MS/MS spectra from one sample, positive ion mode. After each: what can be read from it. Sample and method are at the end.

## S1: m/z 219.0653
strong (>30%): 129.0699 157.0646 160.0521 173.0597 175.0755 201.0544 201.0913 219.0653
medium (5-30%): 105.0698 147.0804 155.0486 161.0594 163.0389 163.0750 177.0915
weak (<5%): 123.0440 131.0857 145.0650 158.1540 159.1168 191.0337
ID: Ion C12H11O4+, likely [M+H]+ of C12H10O4; structure open. tR 2.8 min.
Assigned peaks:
  105.0698 C8H9+ (loss of C4H2O4)
  123.0440 C7H7O2+ (loss of C5H4O2)
  129.0699 C10H9+ (loss of C2H2O4)
  131.0857 C10H11+ (loss of C2O4)
  145.0650 C10H9O+ (loss of C2H2O3)
  147.0804 C10H11O+ (loss of C2O3)
  155.0486 C11H7O+ (loss of CH2O2 + H2O)
  157.0646 C11H9O+ (loss of CH2O3)
  160.0521 C10H8O2+•
  161.0594 C10H9O2+ (loss of C2H2O2)
  163.0389 C9H7O3+ (loss of C3H4O)
  163.0750 C10H11O2+ (loss of C2O2)
  173.0597 C11H9O2+ (loss of CH2O2)
  175.0755 C11H11O2+ (loss of CO2)
  191.0337 C10H7O4+ (loss of C2H4)
  201.0544 C12H9O3+ (loss of H2O)
  219.0653 C12H11O4+ precursor

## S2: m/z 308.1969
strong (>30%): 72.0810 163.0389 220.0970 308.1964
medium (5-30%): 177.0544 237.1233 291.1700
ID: Ion formula C16H26N3O3+; adduct and structure open. tR 2.8 min.
Assigned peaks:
  72.0810 C4H10N+
  163.0389 C9H7O3+ (loss of C7H19N3)
  177.0544 C10H9O3+ (loss of C6H17N3)
  220.0970 C12H14NO3+ (loss of C4H12N2)
  237.1233 C12H17N2O3+ (loss of C4H9N)
  291.1700 C16H23N2O3+ (loss of NH3)
  308.1964 C16H26N3O3+ precursor

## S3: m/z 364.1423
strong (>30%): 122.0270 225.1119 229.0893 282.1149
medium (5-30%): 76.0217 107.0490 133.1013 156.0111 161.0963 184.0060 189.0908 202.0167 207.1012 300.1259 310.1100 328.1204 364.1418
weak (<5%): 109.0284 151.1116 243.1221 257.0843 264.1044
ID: Ion C15H26NO7S+, likely [M+H]+ of C15H25NO7S; structure open. Likely class: Carboxylic acids and derivatives. tR 2.8 min.
Assigned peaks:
  76.0217 C2H6NS+
  107.0490 C7H7O+
  109.0284 C6H5O2+
  122.0270 C3H8NO2S+
  133.1013 C10H13+
  151.1116 C10H15O+
  156.0111 C6H6NO2S+
  161.0963 C11H13O+
  184.0060 C7H6NO3S+ (loss of C8H20O4)
  189.0908 C12H13O2+ (loss of C3H13NO5S)
  202.0167 C7H8NO4S+ (loss of C8H18O3)
  207.1012 C12H15O3+ (loss of C3H11NO4S)
  225.1119 C12H17O4+ (loss of C3H9NO3S)
  229.0893 C11H17O3S+ (loss of C4H9NO4)
  243.1221 C12H19O5+ (loss of C3H7NO2S)
  257.0843 C12H17O4S+ (loss of C3H9NO3)
  264.1044 C14H18NO2S+ (loss of CH8O5)
  282.1149 C14H20NO3S+ (loss of CH6O4)
  300.1259 C14H22NO4S+ (loss of CH2O2 + H2O)
  310.1100 C15H20NO4S+ (loss of 3 H2O)
  328.1204 C15H22NO5S+ (loss of 2 H2O)
  364.1418 C15H26NO7S+ precursor

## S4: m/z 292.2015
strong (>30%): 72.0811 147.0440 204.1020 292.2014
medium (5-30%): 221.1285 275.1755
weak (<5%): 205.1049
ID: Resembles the [M+H]+ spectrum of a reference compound (NCCCCNCCCNC(=O)C=Cc1ccccc1, m/z 276.2070); the precursor differs by +O. Ion C16H26N3O2+, neutral C16H25N3O2. Probably an extra oxygen (hydroxylated or oxidized form); the site is not known. tR 2.8 min.
Assigned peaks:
  72.0811 C4H10N+
  147.0440 C9H7O2+ (loss of C7H19N3)
  204.1020 C12H14NO2+ (loss of C4H12N2)
  221.1285 C12H17N2O2+ (loss of C4H9N)
  275.1755 C16H23N2O2+ (loss of NH3)
  292.2014 C16H26N3O2+ precursor

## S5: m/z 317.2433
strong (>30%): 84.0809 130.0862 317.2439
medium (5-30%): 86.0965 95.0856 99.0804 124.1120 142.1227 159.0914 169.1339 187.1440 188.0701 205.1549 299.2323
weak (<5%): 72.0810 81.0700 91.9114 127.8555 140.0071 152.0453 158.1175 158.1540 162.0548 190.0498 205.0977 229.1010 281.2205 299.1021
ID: Ion C16H33N2O4+, likely [M+H]+ of C16H32N2O4; structure open. Likely class: Carboxylic acids and derivatives. tR 2.9 min.
Assigned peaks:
  72.0810 C4H10N+
  81.0700 C6H9+
  84.0809 C5H10N+
  86.0965 C5H12N+
  95.0856 C7H11+
  99.0804 C6H11O+
  124.1120 C8H14N+ (loss of C8H19NO4)
  130.0862 C6H12NO2+ (loss of C10H21NO2)
  142.1227 C8H16NO+ (loss of C8H17NO3)
  158.1175 C8H16NO2+ (loss of C8H17NO2)
  158.1540 C9H20NO+ (loss of C7H13NO3)
  159.0914 C10H11N2+ (loss of C6H22O4)
  169.1339 C9H17N2O+ (loss of C7H16O3)
  187.1440 C9H19N2O2+ (loss of C7H14O2)
  205.1549 C9H21N2O3+ (loss of C7H12O)
  299.2323 C16H31N2O3+ (loss of H2O)
  317.2439 C16H33N2O4+ precursor
Possible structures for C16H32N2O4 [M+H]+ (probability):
  4% NCCCCC(NC(=O)CCCCCCCCCO)C(=O)O (in silico)
  3% CCCCC(O)CCCCC(=O)NC(CCCCN)C(=O)O (in silico)
  3% 3-hydroxydecanoyl lysine, CCCCCCCC(O)CC(=O)NC(CCCCN)C(=O)O (in silico)
  90% not listed

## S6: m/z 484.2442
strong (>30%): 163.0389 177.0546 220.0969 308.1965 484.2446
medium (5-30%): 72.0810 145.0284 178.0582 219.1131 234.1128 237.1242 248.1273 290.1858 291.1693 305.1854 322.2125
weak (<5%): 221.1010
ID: C26H33N3O6, [M+H]+: Caffeoyl,feruloyl-spermidine or an isomer (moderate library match). COc1cc(C=CC(=O)NCCCCNCCCNC(=O)C=Cc2ccc(O)c(O)c2)ccc1O. Belongs to Cinnamic acids and derivatives. tR 2.9 min.
Assigned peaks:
  163.0389 C9H7O3+
  177.0546 C10H9O3+
  220.0969 C12H14NO3+
  248.1273 C14H18NO3+
  291.1693 C16H23N2O3+ (loss of C10H11NO3)
  308.1965 C16H26N3O3+ (loss of C10H8O3)
  322.2125 C17H28N3O3+ (loss of C9H6O3)
  484.2446 C26H34N3O6+ precursor

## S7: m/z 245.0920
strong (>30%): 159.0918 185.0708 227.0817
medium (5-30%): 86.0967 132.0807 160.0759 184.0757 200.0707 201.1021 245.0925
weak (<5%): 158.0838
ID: Ion formula C13H13N2O3+; adduct and structure open. tR 2.9 min.
Assigned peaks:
  132.0807 C9H10N+ (loss of C4H3NO3)
  159.0918 C10H11N2+ (loss of C3H2O3)
  160.0759 C10H10NO+ (loss of C3H3NO2)
  184.0757 C12H10NO+ (loss of CH3NO2)
  185.0708 C11H9N2O+ (loss of C2H4O2)
  200.0707 C12H10NO2+ (loss of CH3NO)
  201.1021 C12H13N2O+ (loss of CO2)
  227.0817 C13H11N2O2+ (loss of H2O)
  245.0925 C13H13N2O3+ precursor

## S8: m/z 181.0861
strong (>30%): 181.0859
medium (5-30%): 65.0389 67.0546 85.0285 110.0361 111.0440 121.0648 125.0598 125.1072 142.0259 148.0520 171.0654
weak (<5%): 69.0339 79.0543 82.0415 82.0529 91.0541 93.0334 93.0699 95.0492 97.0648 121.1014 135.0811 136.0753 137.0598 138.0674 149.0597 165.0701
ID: Ion formula C10H13O3+; adduct and structure open. tR 2.9 min.
Assigned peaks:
  65.0389 C5H5+ (loss of C5H8O3)
  67.0546 C5H7+ (loss of C5H6O3)
  69.0339 C4H5O+ (loss of C6H8O2)
  79.0543 C6H7+ (loss of C4H6O3)
  85.0285 C4H5O2+ (loss of C6H8O)
  91.0541 C7H7+ (loss of C3H6O3)
  93.0334 C6H5O+ (loss of C4H8O2)
  93.0699 C7H9+ (loss of C3H4O3)
  95.0492 C6H7O+ (loss of C4H6O2)
  97.0648 C6H9O+ (loss of C4H4O2)
  110.0361 C6H6O2+•
  111.0440 C6H7O2+ (loss of C4H6O)
  121.0648 C8H9O+ (loss of C2H4O2)
  125.0598 C7H9O2+ (loss of C3H4O)
  135.0811 C9H11O+ (loss of CH2O2)
  137.0598 C8H9O2+ (loss of C2H4O)
  138.0674 C8H10O2+•
  148.0520 C9H8O2+•
  149.0597 C9H9O2+ (loss of CH4O)
  181.0859 C10H13O3+ precursor
Possible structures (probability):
  30% 3,4,5-Trimethoxybenzyl alcohol, COc1cc(CO)cc(OC)c1OC as [M+H-H2O]+
  4% 2',6'-Dimethoxyacetophenone, COc1cccc(OC)c1C(C)=O as [M+H]+
  66% not listed

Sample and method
Source: Mus musculus
MS platform: Q Exactive
Strain: C57BL/6N
Method: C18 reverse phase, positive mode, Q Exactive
Material: feces
Treatment: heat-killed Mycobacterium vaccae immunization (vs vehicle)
Setting: normal light:dark cycle
Latitude and longitude as deposited: 40.10 N, 107.25 W
Social defeat: SD
Time: day 62
Data set: ONR Primary - Stool
Tags: GNPS, stool, sleep, metabolomics
